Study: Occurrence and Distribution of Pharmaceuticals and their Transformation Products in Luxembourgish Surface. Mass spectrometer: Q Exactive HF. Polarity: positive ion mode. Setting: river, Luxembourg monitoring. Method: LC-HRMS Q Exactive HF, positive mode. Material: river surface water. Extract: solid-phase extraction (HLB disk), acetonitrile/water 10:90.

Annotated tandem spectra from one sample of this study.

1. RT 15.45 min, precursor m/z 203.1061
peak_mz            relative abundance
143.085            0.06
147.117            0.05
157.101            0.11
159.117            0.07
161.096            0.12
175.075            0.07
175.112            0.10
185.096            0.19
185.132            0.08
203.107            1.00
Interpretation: Composition C13H15O2+; not identified further.
Annotated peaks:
  143.085 C11H11+ (loss of C2H4O2)
  147.117 C11H15+ (loss of C2O2)
  157.101 C12H13+ (loss of CH2O2)
  159.117 C12H15+ (loss of CO2)
  161.096 C11H13O+ (loss of C2H2O)
  175.075 C11H11O2+ (loss of C2H4)
  175.112 C12H15O+ (loss of CO)
  185.096 C13H13O+ (loss of H2O)
  203.107 precursor

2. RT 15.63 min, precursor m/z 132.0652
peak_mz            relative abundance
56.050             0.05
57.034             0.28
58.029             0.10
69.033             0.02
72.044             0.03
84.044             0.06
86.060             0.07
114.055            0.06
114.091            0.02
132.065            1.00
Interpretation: Composition C5H10NO3+; not identified further.
Annotated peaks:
  56.050 C3H6N+ (loss of C2H4O3)
  57.034 C3H5O+ (loss of C2H5NO2)
  58.029 C2H4NO+ (loss of C3H6O2)
  69.033 C4H5O+ (loss of CH5NO2)
  72.044 C3H6NO+ (loss of C2H4O2)
  84.044 C4H6NO+ (loss of CH4O2)
  86.060 C4H8NO+ (loss of CH2O2)
  114.055 C5H8NO2+ (loss of H2O)
  132.065 precursor

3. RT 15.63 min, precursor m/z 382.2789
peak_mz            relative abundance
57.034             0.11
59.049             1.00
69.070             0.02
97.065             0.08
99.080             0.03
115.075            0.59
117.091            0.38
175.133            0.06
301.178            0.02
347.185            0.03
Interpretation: Likely formula C18H36O7 ([M+NH4]+, ion C18H40NO7+). Likely class: Organooxygen compounds.
Annotated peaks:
  57.034 C3H5O+
  59.049 C3H7O+
  97.065 C6H9O+
  115.075 C6H11O2+
  117.091 C6H13O2+
  175.133 C9H19O3+

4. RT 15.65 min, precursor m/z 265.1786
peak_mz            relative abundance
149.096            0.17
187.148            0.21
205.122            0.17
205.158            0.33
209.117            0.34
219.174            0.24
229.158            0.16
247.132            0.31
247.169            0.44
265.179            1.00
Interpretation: Best ion formula, uncertain: C16H25O3+.
Annotated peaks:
  149.096 C10H13O+
  187.148 C14H19+ (loss of C2H6O3)
  205.122 C13H17O2+ (loss of C3H8O)
  205.158 C14H21O+ (loss of C2H4O2)
  209.117 C12H17O3+ (loss of C4H8)
  219.174 C15H23O+ (loss of CH2O2)
  229.158 C16H21O+ (loss of 2 H2O)
  247.169 C16H23O2+ (loss of H2O)
  265.179 precursor

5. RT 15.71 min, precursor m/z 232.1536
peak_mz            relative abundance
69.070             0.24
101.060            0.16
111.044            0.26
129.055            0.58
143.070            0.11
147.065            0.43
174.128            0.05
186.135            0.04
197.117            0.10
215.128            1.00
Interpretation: Composition C11H22NO4+; not identified further.
Annotated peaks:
  69.070 C5H9+
  101.060 C5H9O2+
  111.044 C6H7O2+
  129.055 C6H9O3+
  143.070 C7H11O3+ (loss of C4H11NO)
  147.065 C6H11O4+ (loss of C5H11N)
  197.117 C11H17O3+ (loss of H2O + NH3)
  215.128 C11H19O4+ (loss of NH3)

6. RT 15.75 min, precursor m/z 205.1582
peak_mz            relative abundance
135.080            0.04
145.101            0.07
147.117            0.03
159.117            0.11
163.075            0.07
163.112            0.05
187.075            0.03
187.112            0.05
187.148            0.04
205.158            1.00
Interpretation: Composition C14H21O+; not identified further.
Annotated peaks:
  135.080 C9H11O+ (loss of C5H10)
  145.101 C11H13+ (loss of C3H8O)
  147.117 C11H15+ (loss of C3H6O)
  159.117 C12H15+ (loss of C2H6O)
  163.112 C11H15O+ (loss of C3H6)
  187.148 C14H19+ (loss of H2O)
  205.158 precursor

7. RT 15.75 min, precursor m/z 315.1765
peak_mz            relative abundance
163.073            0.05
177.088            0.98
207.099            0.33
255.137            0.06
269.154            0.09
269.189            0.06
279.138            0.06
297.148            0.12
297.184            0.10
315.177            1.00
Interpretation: Unassigned.

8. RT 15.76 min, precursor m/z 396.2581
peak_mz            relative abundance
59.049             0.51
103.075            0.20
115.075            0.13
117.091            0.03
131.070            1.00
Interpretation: Likely formula C18H34O8 ([M+NH4]+, ion C18H38NO8+).
Annotated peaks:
  59.049 C3H7O+
  103.075 C5H11O2+
  115.075 C6H11O2+
  131.070 C6H11O3+

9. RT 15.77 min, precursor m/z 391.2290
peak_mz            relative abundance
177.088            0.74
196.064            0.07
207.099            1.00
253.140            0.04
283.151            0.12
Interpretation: [M+H]+, C15H30N6O6, COCN(COC)c1nc(N(COC)COC)nc(N(COC)COC)n1, Hexa(methoxymethyl)melamine [level 2]. Belongs to Organonitrogen compounds.
Annotated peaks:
  177.088 C7H9N6+
  253.140 C9H21N2O6+

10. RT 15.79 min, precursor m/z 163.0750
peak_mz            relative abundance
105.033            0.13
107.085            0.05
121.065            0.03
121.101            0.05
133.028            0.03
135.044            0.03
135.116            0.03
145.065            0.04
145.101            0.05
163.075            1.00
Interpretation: Composition C10H11O2+; not identified further.
Candidates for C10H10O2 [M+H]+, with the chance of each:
  Allyl benzoate, C=CCOC(=O)c1ccccc1: 0.32
  Benzoylacetone, CC(=O)CC(=O)c1ccccc1: 0.10
  cyclopropyl benzoate, O=C(OC1CC1)c1ccccc1: 0.06
  other: 0.52
Annotated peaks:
  105.033 C7H5O+ (loss of C3H6O)
  107.085 C8H11+ (loss of C2O2)
  121.065 C8H9O+ (loss of C2H2O)
  133.028 C8H5O2+ (loss of C2H6)
  135.044 C8H7O2+ (loss of C2H4)
  145.065 C10H9O+ (loss of H2O)
  163.075 precursor

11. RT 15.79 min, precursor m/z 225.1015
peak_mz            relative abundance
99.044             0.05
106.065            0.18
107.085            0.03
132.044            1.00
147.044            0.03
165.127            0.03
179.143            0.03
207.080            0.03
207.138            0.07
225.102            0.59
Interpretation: Composition C14H13N2O+; not identified further.
Annotated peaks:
  106.065 C7H8N+
  132.044 C8H6NO+ (loss of C6H7N)
  225.102 precursor

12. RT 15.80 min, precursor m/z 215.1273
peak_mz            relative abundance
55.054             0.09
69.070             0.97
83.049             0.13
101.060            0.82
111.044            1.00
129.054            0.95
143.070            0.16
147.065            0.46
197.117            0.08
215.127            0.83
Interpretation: Likely formula C11H18O4 ([M+H]+, ion C11H19O4+).
Candidates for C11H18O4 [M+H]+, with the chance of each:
  3,3-dimethyl-1,5-dioxacycloundecane-6,11-dione, CC1(C)COC(=O)CCCCC(=O)OC1: 0.18
  1,7-dioxacyclotridecane-8,13-dione, O=C1CCCCC(=O)OCCCCCO1: 0.15
  other: 0.67
Annotated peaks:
  55.054 C4H7+
  69.070 C5H9+
  83.049 C5H7O+
  101.060 C5H9O2+
  111.044 C6H7O2+
  129.054 C6H9O3+ (loss of C5H10O)
  143.070 C7H11O3+ (loss of C4H8O)
  147.065 C6H11O4+ (loss of C5H8)
  197.117 C11H17O3+ (loss of H2O)
  215.127 precursor

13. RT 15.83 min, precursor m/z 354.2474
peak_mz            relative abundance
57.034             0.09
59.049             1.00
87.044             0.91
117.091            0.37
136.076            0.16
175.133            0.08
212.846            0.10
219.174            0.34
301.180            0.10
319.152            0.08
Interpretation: Likely formula C16H32O7 ([M+NH4]+, ion C16H36NO7+).
Candidates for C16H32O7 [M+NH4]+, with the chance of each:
  CC(O)COC(C)COC(C)COC(C)COC(C)COC=O (in silico): 0.11
  CC(COC(C)COC(C)COC(C)COC(C)CO)OC=O (in silico): 0.05
  other: 0.84
Annotated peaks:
  57.034 C3H5O+
  59.049 C3H7O+
  87.044 C4H7O2+
  117.091 C6H13O2+
  175.133 C9H19O3+
  219.174 C15H23O+

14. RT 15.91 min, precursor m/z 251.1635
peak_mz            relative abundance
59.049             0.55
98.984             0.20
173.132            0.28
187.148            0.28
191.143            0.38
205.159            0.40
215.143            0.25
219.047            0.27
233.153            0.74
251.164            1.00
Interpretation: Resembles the [M+H]+ spectrum of parthenolide (C=C1C(=O)OC2C1CCC(C)=CCCC1(C)OC21, m/z 249.1485); the precursor differs by +H2. Likely C15H22O3, observed as [M+H]+. The link is tentative.
Annotated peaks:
  173.132 C13H17+ (loss of C2H6O3)
  187.148 C14H19+ (loss of CH2O2 + H2O)
  191.143 C13H19O+ (loss of C2H4O2)
  205.159 C14H21O+ (loss of CH2O2)
  215.143 C15H19O+ (loss of 2 H2O)
  233.153 C15H21O2+ (loss of H2O)
  251.164 precursor

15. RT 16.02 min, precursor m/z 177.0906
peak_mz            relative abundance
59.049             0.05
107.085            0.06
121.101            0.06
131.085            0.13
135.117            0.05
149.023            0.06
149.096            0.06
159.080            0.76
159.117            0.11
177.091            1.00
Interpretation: Composition C11H13O2+; not identified further.
Annotated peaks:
  59.049 C3H7O+
  107.085 C8H11+ (loss of C3H2O2)
  121.101 C9H13+ (loss of C2O2)
  131.085 C10H11+ (loss of CH2O2)
  149.096 C10H13O+ (loss of CO)
  159.080 C11H11O+ (loss of H2O)
  177.091 precursor

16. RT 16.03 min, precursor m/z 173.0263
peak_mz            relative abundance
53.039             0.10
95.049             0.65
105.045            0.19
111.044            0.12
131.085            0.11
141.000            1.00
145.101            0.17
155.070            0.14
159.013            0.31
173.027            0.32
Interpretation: Likely formula C7H8O3S ([M+H]+, ion C7H9O3S+).
Candidates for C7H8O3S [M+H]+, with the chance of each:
  methyl benzenesulfonate, COS(=O)(=O)c1ccccc1: 0.38
  other: 0.62
Annotated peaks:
  53.039 C4H5+
  95.049 C6H7O+ (loss of CH2O2S)
  111.044 C6H7O2+ (loss of CH2OS)
  141.000 C6H5O2S+ (loss of CH4O)
  173.027 precursor

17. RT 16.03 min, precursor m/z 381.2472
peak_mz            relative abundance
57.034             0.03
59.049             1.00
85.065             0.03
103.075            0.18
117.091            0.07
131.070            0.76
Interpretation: Likely formula C18H36O8 ([M+H]+, ion C18H37O8+). Likely class: Organooxygen compounds.
Candidates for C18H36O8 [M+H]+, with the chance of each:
  CC(O)COC(C)COC(C)COC(C)COC(C)COC(C)C(=O)O (in silico): 0.18
  CC(O)COC(C)COC(C)COC(C)C(=O)OC(C)COC(C)CO: 0.05
  CC(O)COC(C)COC(C)COC(C)COC(C)COCCC(=O)O: 0.03
  other: 0.74
Annotated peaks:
  59.049 C3H7O+
  103.075 C5H11O2+
  117.091 C6H13O2+
  131.070 C6H11O3+

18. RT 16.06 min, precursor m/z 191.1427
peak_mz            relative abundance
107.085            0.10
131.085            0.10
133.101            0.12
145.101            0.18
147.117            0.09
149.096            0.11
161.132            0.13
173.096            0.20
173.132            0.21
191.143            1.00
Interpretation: Composition C13H19O+; not identified further.
Annotated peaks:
  107.085 C8H11+ (loss of C5H8O)
  131.085 C10H11+ (loss of C3H8O)
  133.101 C10H13+ (loss of C3H6O)
  145.101 C11H13+ (loss of C2H6O)
  147.117 C11H15+ (loss of C2H4O)
  149.096 C10H13O+ (loss of C3H6)
  161.132 C12H17+ (loss of CH2O)
  173.132 C13H17+ (loss of H2O)
  191.143 precursor

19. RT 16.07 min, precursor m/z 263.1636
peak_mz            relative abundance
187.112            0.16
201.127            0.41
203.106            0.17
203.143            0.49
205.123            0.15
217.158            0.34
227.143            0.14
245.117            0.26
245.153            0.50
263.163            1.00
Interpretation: Composition C16H23O3+; not identified further.
Annotated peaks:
  187.112 C13H15O+ (loss of C3H8O2)
  201.127 C14H17O+ (loss of C2H6O2)
  203.106 C13H15O2+ (loss of C3H8O)
  203.143 C14H19O+ (loss of C2H4O2)
  205.123 C13H17O2+ (loss of C3H6O)
  217.158 C15H21O+ (loss of CH2O2)
  227.143 C16H19O+ (loss of 2 H2O)
  245.153 C16H21O2+ (loss of H2O)
  263.163 precursor

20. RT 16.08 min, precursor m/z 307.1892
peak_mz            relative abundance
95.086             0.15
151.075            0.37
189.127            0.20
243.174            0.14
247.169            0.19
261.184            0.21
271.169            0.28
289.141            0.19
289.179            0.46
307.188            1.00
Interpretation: Composition C18H27O4+; not identified further.
Annotated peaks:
  95.086 C7H11+
  151.075 C9H11O2+
  189.127 C13H17O+
  243.174 C17H23O+ (loss of CH2O2 + H2O)
  247.169 C16H23O2+ (loss of C2H4O2)
  261.184 C17H25O2+ (loss of CH2O2)
  271.169 C18H23O2+ (loss of 2 H2O)
  289.179 C18H25O3+ (loss of H2O)
  307.188 precursor

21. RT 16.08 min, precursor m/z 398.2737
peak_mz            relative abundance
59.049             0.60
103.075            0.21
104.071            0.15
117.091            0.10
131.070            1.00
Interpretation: Likely formula C18H36O8 ([M+NH4]+, ion C18H40NO8+). Likely class: Organooxygen compounds.
Candidates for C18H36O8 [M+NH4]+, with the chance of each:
  CC(O)COC(C)COC(C)COC(C)COC(C)COC(C)C(=O)O (in silico): 0.20
  CC(O)COC(C)COC(C)COC(C)C(=O)OC(C)COC(C)CO: 0.03
  other: 0.77
Annotated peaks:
  59.049 C3H7O+
  103.075 C5H11O2+
  117.091 C6H13O2+
  131.070 C6H11O3+

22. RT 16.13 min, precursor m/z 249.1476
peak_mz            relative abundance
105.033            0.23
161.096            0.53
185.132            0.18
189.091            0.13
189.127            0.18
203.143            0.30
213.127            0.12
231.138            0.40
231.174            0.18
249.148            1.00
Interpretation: Likely formula C15H20O3 ([M+H]+, ion C15H21O3+). Likely class: Prenol lipids.
Annotated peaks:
  105.033 C7H5O+
  161.096 C11H13O+ (loss of C4H8O2)
  185.132 C14H17+ (loss of CH2O2 + H2O)
  189.091 C12H13O2+ (loss of C3H8O)
  189.127 C13H17O+ (loss of C2H4O2)
  203.143 C14H19O+ (loss of CH2O2)
  213.127 C15H17O+ (loss of 2 H2O)
  231.138 C15H19O2+ (loss of H2O)
  249.148 precursor

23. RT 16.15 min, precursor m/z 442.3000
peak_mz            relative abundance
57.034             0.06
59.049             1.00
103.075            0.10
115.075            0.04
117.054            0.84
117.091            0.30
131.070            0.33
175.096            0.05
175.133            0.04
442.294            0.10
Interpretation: Likely formula C20H40O9 ([M+NH4]+, ion C20H44NO9+).
Annotated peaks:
  57.034 C3H5O+
  59.049 C3H7O+
  103.075 C5H11O2+
  115.075 C6H11O2+
  117.054 C5H9O3+
  117.091 C6H13O2+
  131.070 C6H11O3+
  175.096 C8H15O4+
  175.133 C9H19O3+

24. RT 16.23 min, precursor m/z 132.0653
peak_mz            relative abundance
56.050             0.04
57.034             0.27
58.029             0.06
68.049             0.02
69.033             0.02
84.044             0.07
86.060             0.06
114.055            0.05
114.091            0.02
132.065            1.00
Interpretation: Likely formula C5H9NO3 ([M+H]+, ion C5H10NO3+).
Annotated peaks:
  56.050 C3H6N+ (loss of C2H4O3)
  57.034 C3H5O+ (loss of C2H5NO2)
  58.029 C2H4NO+ (loss of C3H6O2)
  68.049 C4H6N+ (loss of CH2O2 + H2O)
  69.033 C4H5O+ (loss of CH5NO2)
  84.044 C4H6NO+ (loss of CH4O2)
  86.060 C4H8NO+ (loss of CH2O2)
  114.055 C5H8NO2+ (loss of H2O)
  132.065 precursor

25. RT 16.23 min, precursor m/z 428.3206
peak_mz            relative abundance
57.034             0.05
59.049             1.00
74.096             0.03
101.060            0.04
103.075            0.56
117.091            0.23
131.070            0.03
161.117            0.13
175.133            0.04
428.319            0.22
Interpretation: Likely formula C20H42O8 ([M+NH4]+, ion C20H46NO8+). Likely class: Organooxygen compounds.
Candidates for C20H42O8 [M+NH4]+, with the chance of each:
  CC(O)COC(C)COC(C)COC(C)COC(C)COC(C)COCCO (in silico): 0.13
  CC(CO)OCC(C)OCC(C)OCC(C)OCC(C)OCC(C)OCCO (in silico): 0.04
  other: 0.83
Annotated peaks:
  57.034 C3H5O+
  59.049 C3H7O+
  101.060 C5H9O2+
  103.075 C5H11O2+
  117.091 C6H13O2+
  161.117 C8H17O3+
  428.319 precursor

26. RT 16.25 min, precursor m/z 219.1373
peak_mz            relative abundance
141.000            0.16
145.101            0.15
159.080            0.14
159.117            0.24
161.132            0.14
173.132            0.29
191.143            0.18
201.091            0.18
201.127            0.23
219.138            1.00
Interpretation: Composition C14H19O2+; not identified further.
Annotated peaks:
  145.101 C11H13+ (loss of C3H6O2)
  159.080 C11H11O+ (loss of C3H8O)
  159.117 C12H15+ (loss of C2H4O2)
  161.132 C12H17+ (loss of C2H2O2)
  173.132 C13H17+ (loss of CH2O2)
  191.143 C13H19O+ (loss of CO)
  201.127 C14H17O+ (loss of H2O)
  219.138 precursor

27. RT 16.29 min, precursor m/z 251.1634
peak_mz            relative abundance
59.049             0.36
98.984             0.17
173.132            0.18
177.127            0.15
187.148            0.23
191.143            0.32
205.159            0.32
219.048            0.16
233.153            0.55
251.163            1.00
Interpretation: Level 3: related to the [M+H]+ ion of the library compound, CC(C(=O)O)=C1CCC2(C)CCC(=O)C(C)C2C1=O, with +H2 -O (-13.9793 Da). So [M+H]+ of C15H22O3. Treat the relationship as a lead only.
Annotated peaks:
  173.132 C13H17+ (loss of C2H6O3)
  177.127 C12H17O+ (loss of C3H6O2)
  187.148 C14H19+ (loss of CH2O2 + H2O)
  191.143 C13H19O+ (loss of C2H4O2)
  205.159 C14H21O+ (loss of CH2O2)
  233.153 C15H21O2+ (loss of H2O)
  251.163 precursor

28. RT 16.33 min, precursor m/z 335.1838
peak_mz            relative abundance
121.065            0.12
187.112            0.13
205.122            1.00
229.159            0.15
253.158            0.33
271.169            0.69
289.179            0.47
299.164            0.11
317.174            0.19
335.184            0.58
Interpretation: Composition C19H27O5+; not identified further.
Annotated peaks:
  121.065 C8H9O+
  187.112 C13H15O+
  205.122 C13H17O2+
  229.159 C16H21O+
  253.158 C18H21O+ (loss of CH6O4)
  271.169 C18H23O2+ (loss of CH2O2 + H2O)
  289.179 C18H25O3+ (loss of CH2O2)
  299.164 C19H23O3+ (loss of 2 H2O)
  317.174 C19H25O4+ (loss of H2O)
  335.184 precursor

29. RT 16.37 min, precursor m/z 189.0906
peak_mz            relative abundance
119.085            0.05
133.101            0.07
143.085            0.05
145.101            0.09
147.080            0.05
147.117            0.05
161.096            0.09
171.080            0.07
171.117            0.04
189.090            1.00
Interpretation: Composition C12H13O2+; not identified further.
Annotated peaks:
  119.085 C9H11+ (loss of C3H2O2)
  133.101 C10H13+ (loss of C2O2)
  143.085 C11H11+ (loss of CH2O2)
  145.101 C11H13+ (loss of CO2)
  147.080 C10H11O+ (loss of C2H2O)
  161.096 C11H13O+ (loss of CO)
  171.080 C12H11O+ (loss of H2O)
  189.090 precursor

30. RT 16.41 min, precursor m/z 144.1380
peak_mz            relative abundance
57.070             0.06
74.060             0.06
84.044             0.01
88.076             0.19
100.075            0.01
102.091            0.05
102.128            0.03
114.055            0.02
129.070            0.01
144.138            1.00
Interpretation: Likely formula C8H17NO ([M+H]+, ion C8H18NO+). Likely class: Fatty Acyls.
Candidates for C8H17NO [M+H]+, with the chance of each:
  Octanamide, CCCCCCCC(N)=O: 0.49
  other: 0.51
Annotated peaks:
  57.070 C4H9+ (loss of C4H9NO)
  74.060 C3H8NO+ (loss of C5H10)
  88.076 C4H10NO+ (loss of C4H8)
  100.075 C5H10NO+ (loss of C3H8)
  102.091 C5H12NO+ (loss of C3H6)
  102.128 C6H16N+ (loss of C2H2O)
  144.138 precursor

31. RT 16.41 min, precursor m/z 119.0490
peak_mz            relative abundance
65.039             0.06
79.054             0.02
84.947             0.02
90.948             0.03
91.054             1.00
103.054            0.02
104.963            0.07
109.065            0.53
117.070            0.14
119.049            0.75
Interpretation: Composition C8H7O+; not identified further.
Annotated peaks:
  65.039 C5H5+ (loss of C3H2O)
  91.054 C7H7+ (loss of CO)
  119.049 precursor

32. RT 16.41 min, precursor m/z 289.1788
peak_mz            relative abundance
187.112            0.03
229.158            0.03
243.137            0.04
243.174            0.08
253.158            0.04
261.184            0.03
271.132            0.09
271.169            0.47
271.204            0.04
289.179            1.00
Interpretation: Composition C18H25O3+; not identified further.
Annotated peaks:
  187.112 C13H15O+
  229.158 C16H21O+ (loss of C2H4O2)
  243.137 C16H19O2+ (loss of C2H6O)
  243.174 C17H23O+ (loss of CH2O2)
  253.158 C18H21O+ (loss of 2 H2O)
  261.184 C17H25O2+ (loss of CO)
  271.169 C18H23O2+ (loss of H2O)
  289.179 precursor

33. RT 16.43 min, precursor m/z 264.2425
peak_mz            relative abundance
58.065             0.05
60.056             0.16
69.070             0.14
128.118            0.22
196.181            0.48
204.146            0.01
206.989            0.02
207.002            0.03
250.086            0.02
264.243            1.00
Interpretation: Likely formula C16H29N3 ([M+H]+, ion C16H30N3+).
Candidates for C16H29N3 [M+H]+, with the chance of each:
  1,2,3-tris(3-methylbut-2-enyl)guanidine, CC(C)=CCN=C(NCC=C(C)C)NCC=C(C)C: 0.15
  CC(C)=CCNC(=N)N(CC=C(C)C)CC=C(C)C (in silico): 0.04
  other: 0.81
Annotated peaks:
  58.065 C3H8N+
  69.070 C5H9+
  128.118 C6H14N3+
  196.181 C11H22N3+ (loss of C5H8)
  264.243 precursor

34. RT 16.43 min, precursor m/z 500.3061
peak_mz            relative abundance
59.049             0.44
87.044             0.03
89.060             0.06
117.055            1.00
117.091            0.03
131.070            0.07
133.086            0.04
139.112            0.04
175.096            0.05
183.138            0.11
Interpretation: Likely formula C22H42O11 ([M+NH4]+, ion C22H46NO11+).
Annotated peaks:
  59.049 C3H7O+
  89.060 C4H9O2+
  117.055 C5H9O3+
  131.070 C6H11O3+
  133.086 C6H13O3+
  175.096 C8H15O4+
  183.138 C11H19O2+

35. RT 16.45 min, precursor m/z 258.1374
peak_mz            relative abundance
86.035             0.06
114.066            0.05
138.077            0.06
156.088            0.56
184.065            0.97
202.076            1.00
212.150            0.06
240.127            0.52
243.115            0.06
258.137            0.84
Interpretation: [M+H]+ of Terbutrynesulfoxide (C10H19N5OS); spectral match. CCNc1nc(NC(C)(C)C)nc(S(C)=O)n1.
Annotated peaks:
  114.066 C4H8N3O+
  138.077 C5H8N5+
  156.088 C5H10N5O+
  184.065 C6H10N5S+ (loss of C4H10O)
  202.076 C6H12N5OS+ (loss of C4H8)
  212.150 C9H18N5O+ (loss of CH2S)
  240.127 C10H18N5S+ (loss of H2O)
  258.137 precursor

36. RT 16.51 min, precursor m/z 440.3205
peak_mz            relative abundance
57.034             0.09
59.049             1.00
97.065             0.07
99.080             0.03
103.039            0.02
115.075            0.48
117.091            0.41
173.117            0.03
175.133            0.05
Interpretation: Likely formula C21H42O8 ([M+NH4]+, ion C21H46NO8+). Likely class: Organooxygen compounds.
Candidates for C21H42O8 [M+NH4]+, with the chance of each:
  CC(O)COC(C)COC(C)COC(C)COC(C)COC(C)COCC1CO1 (in silico): 0.10
  CC(=O)COC(C)COC(C)COC(C)COC(C)COC(C)COC(C)CO (in silico): 0.03
  other: 0.87
Annotated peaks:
  57.034 C3H5O+
  59.049 C3H7O+
  97.065 C6H9O+
  115.075 C6H11O2+
  117.091 C6H13O2+
  175.133 C9H19O3+

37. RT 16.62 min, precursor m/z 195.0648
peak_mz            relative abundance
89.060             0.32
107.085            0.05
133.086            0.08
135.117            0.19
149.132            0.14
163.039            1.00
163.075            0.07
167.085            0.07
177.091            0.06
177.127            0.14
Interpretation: Likely formula C10H10O4 ([M+H]+, ion C10H11O4+). Likely class: Benzene and substituted derivatives.
Candidates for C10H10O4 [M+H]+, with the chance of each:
  Dimethyl phthalate, COC(=O)c1ccccc1C(=O)OC: 0.30
  other: 0.70
Annotated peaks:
  107.085 C8H11+ (loss of C2O4)
  163.039 C9H7O3+ (loss of CH4O)

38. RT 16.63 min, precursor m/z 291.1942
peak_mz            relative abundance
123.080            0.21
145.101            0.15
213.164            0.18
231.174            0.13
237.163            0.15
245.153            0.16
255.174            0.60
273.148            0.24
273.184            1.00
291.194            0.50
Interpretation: Likely formula C18H26O3 ([M+H]+, ion C18H27O3+).
Annotated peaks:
  123.080 C8H11O+
  145.101 C11H13+
  213.164 C16H21+ (loss of C2H6O3)
  231.174 C16H23O+ (loss of C2H4O2)
  237.163 C18H21+ (loss of 3 H2O)
  245.153 C16H21O2+ (loss of C2H6O)
  255.174 C18H23O+ (loss of 2 H2O)
  273.184 C18H25O2+ (loss of H2O)
  291.194 precursor
